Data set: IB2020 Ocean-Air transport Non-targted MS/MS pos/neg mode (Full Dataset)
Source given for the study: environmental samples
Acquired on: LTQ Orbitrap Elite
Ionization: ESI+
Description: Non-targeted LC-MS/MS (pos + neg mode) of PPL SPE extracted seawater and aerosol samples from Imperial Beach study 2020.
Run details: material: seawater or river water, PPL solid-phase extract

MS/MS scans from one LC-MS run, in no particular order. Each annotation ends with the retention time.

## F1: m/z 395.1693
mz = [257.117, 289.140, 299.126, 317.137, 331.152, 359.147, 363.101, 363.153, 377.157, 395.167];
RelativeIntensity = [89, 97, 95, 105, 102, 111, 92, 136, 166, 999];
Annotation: Ion C20H27O8+, likely [M+H]+ of C20H26O8; structure open. (p = 0.90). Retention 5.1 min.
Annotated peaks: 257.117: C16H17O3+ loss of C4H10O5; 299.126: C18H19O4+ loss of C2H8O4; 317.137: C18H21O5+ loss of C2H6O3; 331.152: C19H23O5+ loss of CH2O2 + H2O; 359.147: C20H23O6+ loss of 2 H2O; 377.157: C20H25O7+ loss of H2O; 395.167: C20H27O8+ (precursor)

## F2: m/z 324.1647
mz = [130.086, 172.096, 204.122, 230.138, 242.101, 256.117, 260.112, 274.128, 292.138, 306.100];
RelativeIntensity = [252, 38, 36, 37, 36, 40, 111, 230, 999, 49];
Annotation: Ion C13H26NO8+, likely [M+H]+ of C13H25NO8; structure open. (p = 0.98). Retention 0.9 min.
Annotated peaks: 130.086: C6H12NO2+ loss of C7H14O6; 256.117: C12H18NO5+ loss of CH8O3; 260.112: C11H18NO6+ loss of C2H8O2; 274.128: C12H20NO6+ loss of CH6O2; 292.138: C12H22NO7+ loss of CH4O

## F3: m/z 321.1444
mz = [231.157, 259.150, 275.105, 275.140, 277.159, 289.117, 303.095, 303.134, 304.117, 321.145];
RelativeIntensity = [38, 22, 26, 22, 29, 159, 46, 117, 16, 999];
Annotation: The ion is C16H21N2O5+. (p = 1.00). Retention 2.4 min.
Annotated peaks: 289.117: C15H17N2O4+ loss of CH4O; 303.134: C16H19N2O4+ loss of H2O; 304.117: C16H18NO5+ loss of NH3; 321.145: C16H21N2O5+ (precursor)

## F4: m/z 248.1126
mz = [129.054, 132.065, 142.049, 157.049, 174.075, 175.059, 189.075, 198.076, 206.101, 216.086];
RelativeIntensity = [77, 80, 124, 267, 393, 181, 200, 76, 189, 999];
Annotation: Ion C10H18NO6+, likely [M+H]+ of C10H17NO6; structure open. (p = 0.85). Retention 1.6 min.
Annotated peaks: 129.054: C6H9O3+ loss of C4H9NO3; 132.065: C5H10NO3+ loss of C5H8O3; 142.049: C6H8NO3+ loss of C4H10O3; 157.049: C7H9O4+ loss of C3H9NO2; 174.075: C7H12NO4+ loss of C3H6O2; 175.059: C7H11O5+ loss of C3H7NO; 189.075: C8H13O5+ loss of C2H5NO; 198.076: C9H12NO4+ loss of CH6O2; 206.101: C8H16NO5+ loss of C2H2O; 216.086: C9H14NO5+ loss of CH4O

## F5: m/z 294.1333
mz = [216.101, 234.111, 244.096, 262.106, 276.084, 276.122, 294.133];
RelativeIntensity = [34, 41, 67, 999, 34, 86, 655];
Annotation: Ion C15H20NO5+, likely [M+H]+ of C15H19NO5; structure open. (p = 0.89). Retention 3.3 min.
Annotated peaks: 234.111: C13H16NO3+ loss of C2H4O2; 244.096: C14H14NO3+ loss of CH6O2; 262.106: C14H16NO4+ loss of CH4O; 276.122: C15H18NO4+ loss of H2O; 294.133: C15H20NO5+ (precursor)

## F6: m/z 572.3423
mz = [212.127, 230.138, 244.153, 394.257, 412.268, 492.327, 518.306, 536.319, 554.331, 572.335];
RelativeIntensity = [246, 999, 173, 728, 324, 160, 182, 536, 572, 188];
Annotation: Ion formula probably C29H50NO10+. (p = 0.82). Retention 4.3 min.
Annotated peaks: 212.127: C11H18NO3+; 230.138: C11H20NO4+; 244.153: C12H22NO4+; 394.257: C22H36NO5+ loss of C7H14O5; 412.268: C22H38NO6+ loss of C7H12O4; 518.306: C26H46O10+•; 536.319: C29H46NO8+ loss of 2 H2O; 554.331: C29H48NO9+ loss of H2O; 572.335: C29H50NO10+ (precursor)

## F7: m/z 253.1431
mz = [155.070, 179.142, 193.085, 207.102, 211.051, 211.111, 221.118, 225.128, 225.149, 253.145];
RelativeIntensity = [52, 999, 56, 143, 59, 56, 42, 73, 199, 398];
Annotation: The ion is C14H21O4+. (p = 0.90). Retention 7.7 min.
Annotated peaks: 155.070: C8H11O3+ loss of C6H10O; 179.142: C12H19O+ loss of C2H2O3; 193.085: C11H13O3+ loss of C3H8O; 207.102: C12H15O3+ loss of C2H6O; 253.145: C14H21O4+ (precursor)

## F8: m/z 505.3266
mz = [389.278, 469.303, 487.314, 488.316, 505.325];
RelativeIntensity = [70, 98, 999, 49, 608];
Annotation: The ion is C28H45N2O6+. (p = 0.95). Retention 6.2 min.
Annotated peaks: 389.278: C23H37N2O3+ loss of C5H8O3; 469.303: C28H41N2O4+ loss of 2 H2O; 487.314: C28H43N2O5+ loss of H2O; 505.325: C28H45N2O6+ (precursor)

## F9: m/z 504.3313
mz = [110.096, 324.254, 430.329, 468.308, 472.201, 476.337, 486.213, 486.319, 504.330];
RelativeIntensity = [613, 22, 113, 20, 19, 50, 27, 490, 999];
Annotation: The ion is C29H46NO6+. (p = 0.99). Retention 6.2 min.
Annotated peaks: 110.096: C7H12N+; 430.329: C27H44NO3+ loss of C2H2O3; 486.319: C29H44NO5+ loss of H2O; 504.330: C29H46NO6+ (precursor)

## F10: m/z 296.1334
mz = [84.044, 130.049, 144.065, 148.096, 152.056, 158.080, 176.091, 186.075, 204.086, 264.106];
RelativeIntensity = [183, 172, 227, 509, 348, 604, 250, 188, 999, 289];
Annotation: Ion C11H22NO8+, likely [M+H]+ of C11H21NO8; structure open. (p = 0.79). Retention 0.8 min.
Annotated peaks: 84.044: C4H6NO+; 130.049: C5H8NO3+ loss of C6H14O5; 144.065: C6H10NO3+ loss of C5H12O5; 148.096: C6H14NO3+ loss of C5H8O5; 158.080: C7H12NO3+ loss of C4H10O5; 176.091: C7H14NO4+ loss of C4H8O4; 186.075: C8H12NO4+ loss of C3H10O4; 204.086: C8H14NO5+ loss of C3H8O3; 264.106: C10H18NO7+ loss of CH4O

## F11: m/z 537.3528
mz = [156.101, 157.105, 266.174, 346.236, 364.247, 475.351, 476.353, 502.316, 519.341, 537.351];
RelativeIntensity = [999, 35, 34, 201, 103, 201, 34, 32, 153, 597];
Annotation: Ion formula probably C29H49N2O7+. (p = 0.85). Retention 4.4 min.
Annotated peaks: 156.101: C8H14NO2+; 346.236: C21H32NO3+ loss of C8H17NO4; 364.247: C21H34NO4+ loss of C8H15NO3; 475.351: C28H47N2O4+ loss of CH2O3; 519.341: C29H47N2O6+ loss of H2O; 537.351: C29H49N2O7+ (precursor)

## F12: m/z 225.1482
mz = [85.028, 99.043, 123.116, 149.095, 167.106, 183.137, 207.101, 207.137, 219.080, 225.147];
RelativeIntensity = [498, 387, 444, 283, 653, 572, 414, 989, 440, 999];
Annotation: The ion is C13H21O3+. (p = 1.00). Retention 4.6 min.
Annotated peaks: 85.028: C4H5O2+ loss of C9H16O; 99.043: C5H7O2+ loss of C8H14O; 123.116: C9H15+ loss of C4H6O3; 149.095: C10H13O+ loss of C3H8O2; 167.106: C10H15O2+ loss of C3H6O; 183.137: C11H19O2+ loss of C2H2O; 207.137: C13H19O2+ loss of H2O; 225.147: C13H21O3+ (precursor)

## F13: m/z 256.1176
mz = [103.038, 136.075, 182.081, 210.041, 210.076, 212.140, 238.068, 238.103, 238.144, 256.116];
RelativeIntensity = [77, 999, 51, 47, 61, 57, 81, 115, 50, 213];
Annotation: Ion C12H18NO5+, likely [M+H]+ of C12H17NO5; structure open. Likely class: Carboxylic acids and derivatives. (p = 0.94). Retention 1.0 min.
Chance of each structure for C12H17NO5 [M+H]+: NC(Cc1ccc(O)cc1)C(=O)OCC(O)CO (26%); 1,2-dihydroxypropyl 2-amino-3-(3-hydroxyphenyl)propanoate, CC(O)C(O)OC(=O)C(N)Cc1cccc(O)c1 (4%); NC(Cc1ccc(O)cc1)C(=O)OC(CO)CO (in silico) (4%); not listed (66%)
Annotated peaks: 103.038: C4H7O3+ loss of C8H11NO2; 136.075: C8H10NO+ loss of C4H8O4; 182.081: C9H12NO3+ loss of C3H6O2; 210.076: C10H12NO4+ loss of C2H6O; 256.116: C12H18NO5+ (precursor)

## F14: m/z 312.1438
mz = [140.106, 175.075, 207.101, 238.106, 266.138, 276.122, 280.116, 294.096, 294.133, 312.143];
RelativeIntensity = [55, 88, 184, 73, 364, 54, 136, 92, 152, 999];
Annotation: Ion C15H22NO6+, likely [M+H]+ of C15H21NO6; structure open. (p = 0.90). Retention 3.1 min.
Chance of each structure for C15H21NO6 [M+H]+: Domoic acid, CC(=CC=CC(C)C(=O)O)C1CNC(C(=O)O)C1CC(=O)O (22%); not listed (78%)
Annotated peaks: 140.106: C8H14NO+ loss of C7H8O5; 175.075: C11H11O2+ loss of C4H11NO4; 207.101: C12H15O3+ loss of C3H7NO3; 238.106: C12H16NO4+ loss of C3H6O2; 266.138: C14H20NO4+ loss of CH2O2; 276.122: C15H18NO4+ loss of 2 H2O; 280.116: C14H18NO5+ loss of CH4O; 294.133: C15H20NO5+ loss of H2O; 312.143: C15H22NO6+ (precursor)

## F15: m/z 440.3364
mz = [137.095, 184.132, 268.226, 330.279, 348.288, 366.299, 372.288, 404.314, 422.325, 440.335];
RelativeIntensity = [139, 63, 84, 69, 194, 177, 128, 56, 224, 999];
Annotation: The ion is C25H46NO5+. (p = 0.97). Retention 7.1 min.
Annotated peaks: 137.095: C9H13O+; 184.132: C10H18NO2+; 268.226: C16H30NO2+ loss of C9H16O3; 348.288: C22H38NO2+ loss of C3H8O3; 366.299: C22H40NO3+ loss of C3H6O2; 372.288: C24H38NO2+ loss of CH8O3; 404.314: C25H42NO3+ loss of 2 H2O; 422.325: C25H44NO4+ loss of H2O; 440.335: C25H46NO5+ (precursor)

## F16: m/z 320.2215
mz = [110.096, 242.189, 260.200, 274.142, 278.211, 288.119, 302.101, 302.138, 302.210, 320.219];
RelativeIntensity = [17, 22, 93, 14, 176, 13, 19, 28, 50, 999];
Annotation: The ion is C19H30NO3+. (p = 1.00). Retention 3.9 min.
Annotated peaks: 110.096: C7H12N+; 242.189: C17H24N+ loss of C2H6O3; 260.200: C17H26NO+ loss of C2H4O2; 278.211: C17H28NO2+ loss of C2H2O; 302.210: C19H28NO2+ loss of H2O; 320.219: C19H30NO3+ (precursor)

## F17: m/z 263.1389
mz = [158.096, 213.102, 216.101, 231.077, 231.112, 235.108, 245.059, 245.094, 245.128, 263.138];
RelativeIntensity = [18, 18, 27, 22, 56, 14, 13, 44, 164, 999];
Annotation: The ion is C14H19N2O3+. (p = 0.96). Retention 2.5 min.
Annotated peaks: 158.096: C11H12N+ loss of C3H7NO3; 213.102: C13H13N2O+ loss of CH6O2; 216.101: C13H14NO2+ loss of CH5NO; 231.112: C13H15N2O2+ loss of CH4O; 245.128: C14H17N2O2+ loss of H2O; 263.138: C14H19N2O3+ (precursor)

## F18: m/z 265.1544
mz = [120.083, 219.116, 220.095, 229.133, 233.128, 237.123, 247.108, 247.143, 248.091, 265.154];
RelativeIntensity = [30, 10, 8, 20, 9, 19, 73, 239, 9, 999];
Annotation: The ion is C14H21N2O3+. (p = 1.00). Retention 2.6 min.
Chance of each structure for C14H20N2O3 [M+H]+: CC(C)C(NC(=O)CNCc1ccccc1)C(=O)O (5%); Phenylalanylvaline, CC(C)C(NC(=O)C(N)Cc1ccccc1)C(=O)O (4%); Valylphenylalanine, CC(C)C(N)C(=O)NC(Cc1ccccc1)C(=O)O (4%); not listed (87%)
Annotated peaks: 229.133: C14H17N2O+ loss of 2 H2O; 237.123: C12H17N2O3+ loss of C2H4; 247.143: C14H19N2O2+ loss of H2O; 265.154: C14H21N2O3+ (precursor)

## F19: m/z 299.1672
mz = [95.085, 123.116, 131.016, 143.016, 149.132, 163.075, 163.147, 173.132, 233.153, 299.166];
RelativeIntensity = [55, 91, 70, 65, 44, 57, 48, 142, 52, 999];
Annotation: Ion formula probably C16H27O3S+. (p = 0.75). Retention 3.8 min.
Annotated peaks: 95.085: C7H11+; 123.116: C9H15+ loss of C7H12O3S; 131.016: C5H7O2S+ loss of C11H20O; 143.016: C6H7O2S+ loss of C10H20O; 149.132: C11H17+ loss of C5H10O3S; 163.075: C10H11O2+ loss of C6H16OS; 163.147: C12H19+ loss of C4H8O3S; 173.132: C13H17+ loss of C3H10O3S; 233.153: C15H21O2+ loss of CH6OS; 299.166: C16H27O3S+ (precursor)

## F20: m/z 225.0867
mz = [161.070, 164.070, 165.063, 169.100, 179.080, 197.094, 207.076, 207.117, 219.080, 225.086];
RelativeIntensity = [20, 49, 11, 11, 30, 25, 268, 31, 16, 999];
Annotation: The ion is C10H13N2O4+. Another ion of the same compound would help confirm this. (p = 0.92). Retention 2.7 min.
Annotated peaks: 161.070: C9H9N2O+ loss of CH2O2 + H2O; 164.070: C9H10NO2+ loss of CH3NO2; 179.080: C9H11N2O2+ loss of CH2O2; 207.076: C10H11N2O3+ loss of H2O; 225.086: C10H13N2O4+ (precursor)

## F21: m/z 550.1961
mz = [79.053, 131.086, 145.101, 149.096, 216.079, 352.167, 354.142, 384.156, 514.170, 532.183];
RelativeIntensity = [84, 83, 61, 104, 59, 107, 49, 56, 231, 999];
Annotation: C22H26F2N9O6+ fits the precursor and fragments; [M+H]+ of C22H25F2N9O6. Structure not assigned. Retention 4.9 min.
Annotated peaks: 79.053: C6H7+; 149.096: C10H13O+; 514.170: C22H23FN8O6+•; 532.183: C22H24F2N9O5+ loss of H2O

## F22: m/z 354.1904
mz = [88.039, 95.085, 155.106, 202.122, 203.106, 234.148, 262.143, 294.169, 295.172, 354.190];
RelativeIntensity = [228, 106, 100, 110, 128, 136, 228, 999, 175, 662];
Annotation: Ion C18H28NO6+, likely [M+H]+ of C18H27NO6; structure open. (p = 0.95). Retention 4.8 min.
Chance of each structure for C18H27NO6 [M+H]+: COC(=O)CC1C(C(C)=CC=CC(C)C(=O)OC)CNC1C(=O)OC (in silico) (14%); not listed (86%)
Annotated peaks: 88.039: C3H6NO2+; 95.085: C7H11+; 155.106: C9H15O2+ loss of C9H13NO4; 202.122: C13H16NO+ loss of C5H12O5; 203.106: C13H15O2+ loss of C5H13NO4; 234.148: C14H20NO2+ loss of C4H8O4; 262.143: C15H20NO3+ loss of C3H8O3; 294.169: C16H24NO4+ loss of C2H4O2; 354.190: C18H28NO6+ (precursor)

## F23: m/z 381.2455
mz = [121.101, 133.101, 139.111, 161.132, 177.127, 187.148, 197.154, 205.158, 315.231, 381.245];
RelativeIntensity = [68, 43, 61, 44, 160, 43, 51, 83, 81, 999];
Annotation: Formula only (level 4): ion C22H37O3S+; adduct uncertain. Retention 6.9 min.
Annotated peaks: 121.101: C9H13+; 133.101: C10H13+; 139.111: C9H15O+; 161.132: C12H17+; 177.127: C12H17O+; 187.148: C14H19+ loss of C8H18O3S; 205.158: C14H21O+ loss of C8H16O2S; 315.231: C21H31O2+ loss of CH6OS; 381.245: C22H37O3S+ (precursor)

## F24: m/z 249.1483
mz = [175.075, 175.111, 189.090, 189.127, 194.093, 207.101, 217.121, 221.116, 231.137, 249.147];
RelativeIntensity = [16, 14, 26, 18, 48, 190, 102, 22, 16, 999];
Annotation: The ion is C15H21O3+. (p = 1.00). Retention 6.7 min.
Annotated peaks: 175.075: C11H11O2+ loss of C4H10O; 175.111: C12H15O+ loss of C3H6O2; 189.090: C12H13O2+ loss of C3H8O; 189.127: C13H17O+ loss of C2H4O2; 194.093: C11H14O3+•; 207.101: C12H15O3+ loss of C3H6; 217.121: C14H17O2+ loss of CH4O; 221.116: C13H17O3+ loss of C2H4; 231.137: C15H19O2+ loss of H2O; 249.147: C15H21O3+ (precursor)

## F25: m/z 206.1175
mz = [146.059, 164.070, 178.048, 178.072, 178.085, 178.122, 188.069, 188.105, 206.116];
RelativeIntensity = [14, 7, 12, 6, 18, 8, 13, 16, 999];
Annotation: The ion is C12H16NO2+. (p = 0.98). Retention 1.9 min.
Annotated peaks: 146.059: C9H8NO+ loss of C3H8O; 164.070: C9H10NO2+ loss of C3H6; 178.085: C10H12NO2+ loss of C2H4; 178.122: C11H16NO+ loss of CO; 206.116: C12H16NO2+ (precursor)

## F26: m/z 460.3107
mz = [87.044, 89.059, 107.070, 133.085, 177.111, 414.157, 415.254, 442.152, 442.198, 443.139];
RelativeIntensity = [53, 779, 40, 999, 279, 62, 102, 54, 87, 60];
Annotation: Ion C20H46NO10+, likely [M+NH4]+ of C20H42O10; structure open. Likely class: Organooxygen compounds. (p = 0.94). Retention 3.5 min.
Chance of each structure for C20H42O10 [M+NH4]+: OCCOCCOCCOCCOCCCCOCCOCCOCCOCCO (48%); PEG-10EO, CCOCCOCCOCCOCCOCCOCCOCCOCCOCCO (8%); not listed (44%)
Annotated peaks: 87.044: C4H7O2+; 89.059: C4H9O2+; 107.070: C4H11O3+; 133.085: C6H13O3+; 177.111: C8H17O4+

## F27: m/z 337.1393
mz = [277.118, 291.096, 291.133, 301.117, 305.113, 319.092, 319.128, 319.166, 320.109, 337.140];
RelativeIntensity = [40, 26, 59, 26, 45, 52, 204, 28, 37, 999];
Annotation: Ion formula probably C16H21N2O6+. (p = 0.85). Retention 2.3 min.
Annotated peaks: 291.096: C14H15N2O5+ loss of C2H6O; 291.133: C15H19N2O4+ loss of CH2O2; 301.117: C16H17N2O4+ loss of 2 H2O; 305.113: C15H17N2O5+ loss of CH4O; 319.128: C16H19N2O5+ loss of H2O; 337.140: C16H21N2O6+ (precursor)

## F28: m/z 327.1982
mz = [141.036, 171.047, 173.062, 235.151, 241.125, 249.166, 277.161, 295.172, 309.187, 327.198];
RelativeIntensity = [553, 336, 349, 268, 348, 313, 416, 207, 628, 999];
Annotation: The ion is C18H31O3S+. (p = 0.97). Retention 4.5 min.
Annotated peaks: 141.036: C7H9OS+ loss of C11H22O2; 171.047: C8H11O2S+ loss of C10H20O; 173.062: C8H13O2S+ loss of C10H18O; 235.151: C15H23S+ loss of C3H8O3; 241.125: C13H21O2S+ loss of C5H10O; 249.166: C16H25S+ loss of C2H6O3; 277.161: C17H25OS+ loss of CH6O2; 295.172: C17H27O2S+ loss of CH4O; 309.187: C18H29O2S+ loss of H2O; 327.198: C18H31O3S+ (precursor)

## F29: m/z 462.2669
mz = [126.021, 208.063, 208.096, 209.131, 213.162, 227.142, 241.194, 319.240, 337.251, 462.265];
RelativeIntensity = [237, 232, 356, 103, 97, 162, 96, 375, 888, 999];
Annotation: Ion formula probably C26H40NO4S+. (p = 0.64). Retention 6.2 min.
Annotated peaks: 126.021: C2H8NO3S+; 208.063: C7H14NO4S+; 208.096: C11H14NO3+; 209.131: C16H17+; 213.162: C16H21+; 227.142: C16H19O+; 241.194: C18H25+; 319.240: C24H31+ loss of C2H9NO4S; 337.251: C24H33O+ loss of C2H7NO3S; 462.265: C26H40NO4S+ (precursor)

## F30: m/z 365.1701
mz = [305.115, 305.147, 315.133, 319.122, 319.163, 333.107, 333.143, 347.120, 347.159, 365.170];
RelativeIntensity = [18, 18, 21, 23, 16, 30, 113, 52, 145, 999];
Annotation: The ion is C18H25N2O6+. (p = 0.98). Retention 3.4 min.
Annotated peaks: 305.147: C16H21N2O4+ loss of C2H4O2; 315.133: C17H19N2O4+ loss of CH6O2; 333.143: C17H21N2O5+ loss of CH4O; 347.159: C18H23N2O5+ loss of H2O; 365.170: C18H25N2O6+ (precursor)

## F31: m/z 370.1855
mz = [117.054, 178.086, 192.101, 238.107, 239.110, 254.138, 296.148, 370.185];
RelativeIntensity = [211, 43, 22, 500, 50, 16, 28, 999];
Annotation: Ion formula probably C18H28NO7+. (p = 0.53). Retention 3.5 min.
Annotated peaks: 117.054: C5H9O3+; 178.086: C10H12NO2+ loss of C8H16O5; 192.101: C11H14NO2+ loss of C7H14O5; 238.107: C12H16NO4+ loss of C6H12O3; 296.148: C15H22NO5+ loss of C3H6O2; 370.185: C18H28NO7+ (precursor)

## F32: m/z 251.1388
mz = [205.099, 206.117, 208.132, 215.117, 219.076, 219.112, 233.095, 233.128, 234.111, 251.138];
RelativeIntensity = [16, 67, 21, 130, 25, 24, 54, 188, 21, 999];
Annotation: The ion is C13H19N2O3+. (p = 1.00). Retention 2.5 min.
Annotated peaks: 206.117: C12H16NO2+ loss of CH3NO; 208.132: C12H18NO2+ loss of HNCO; 215.117: C13H15N2O+ loss of 2 H2O; 219.112: C12H15N2O2+ loss of CH4O; 233.128: C13H17N2O2+ loss of H2O; 234.111: C13H16NO3+ loss of NH3; 251.138: C13H19N2O3+ (precursor)

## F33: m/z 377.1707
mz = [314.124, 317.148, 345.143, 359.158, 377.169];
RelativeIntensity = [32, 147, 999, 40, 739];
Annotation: The ion is C19H25N2O6+. (p = 0.99). Retention 3.5 min.
Annotated peaks: 317.148: C17H21N2O4+ loss of C2H4O2; 345.143: C18H21N2O5+ loss of CH4O; 359.158: C19H23N2O5+ loss of H2O; 377.169: C19H25N2O6+ (precursor)

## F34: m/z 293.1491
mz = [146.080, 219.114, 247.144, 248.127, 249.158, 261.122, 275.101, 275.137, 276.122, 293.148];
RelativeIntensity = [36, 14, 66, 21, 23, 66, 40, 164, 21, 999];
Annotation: The ion is C15H21N2O4+. (p = 0.99). Retention 3.0 min.
Annotated peaks: 146.080: C6H12NO3+ loss of C9H9NO; 247.144: C14H19N2O2+ loss of CH2O2; 248.127: C14H18NO3+ loss of CH3NO; 249.158: C14H21N2O2+ loss of CO2; 261.122: C14H17N2O3+ loss of CH4O; 275.137: C15H19N2O3+ loss of H2O; 276.122: C15H18NO4+ loss of NH3; 293.148: C15H21N2O4+ (precursor)

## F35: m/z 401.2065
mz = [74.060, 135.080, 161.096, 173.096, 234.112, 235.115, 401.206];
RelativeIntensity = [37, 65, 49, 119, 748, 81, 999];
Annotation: Ion C22H29N2O5+, likely [M+H]+ of C22H28N2O5; structure open. (p = 0.87). Retention 5.2 min.
Chance of each structure for C22H28N2O5 [M+H]+: CC(Cc1ccc(OCC2CNC(=O)O2)cc1)NCC(O)COc1ccccc1 (in silico) (20%); not listed (80%)
Annotated peaks: 74.060: C3H8NO+; 135.080: C9H11O+; 161.096: C11H13O+; 173.096: C12H13O+; 234.112: C13H16NO3+ loss of C9H13NO2; 401.206: C22H29N2O5+ (precursor)

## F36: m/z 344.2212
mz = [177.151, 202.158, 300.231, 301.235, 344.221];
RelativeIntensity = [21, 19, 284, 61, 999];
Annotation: The ion is C21H30NO3+. (p = 1.00). Retention 4.4 min.
Chance of each structure for C21H29NO3 [M+H]+: CCc1cc(CCC2(C3CCCC3)CC(=O)CC(=O)O2)cc(CC)n1 (30%); not listed (70%)
Annotated peaks: 202.158: C14H20N+ loss of C7H10O3; 300.231: C20H30NO+ loss of CO2; 344.221: C21H30NO3+ (precursor)
